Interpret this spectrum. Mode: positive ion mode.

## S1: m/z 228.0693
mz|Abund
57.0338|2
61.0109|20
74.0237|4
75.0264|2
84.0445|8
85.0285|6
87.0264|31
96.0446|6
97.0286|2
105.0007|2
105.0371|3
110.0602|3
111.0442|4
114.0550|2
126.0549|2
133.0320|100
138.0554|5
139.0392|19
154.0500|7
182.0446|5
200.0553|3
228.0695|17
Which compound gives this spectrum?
Fragment formulas: 133.0320 C5H9O2S+, 87.0264 C4H7S+. Best ion formula, uncertain: C10H14NO3S+. Eluted at 2.0 min.

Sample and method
Source: Mus musculus
Acquired on: Q Exactive
This injection: material: feces; strain: C57BL/6J; method: Q Exactive
Study: Hyperglycemic Gut Antibiotic Resilience
Keywords: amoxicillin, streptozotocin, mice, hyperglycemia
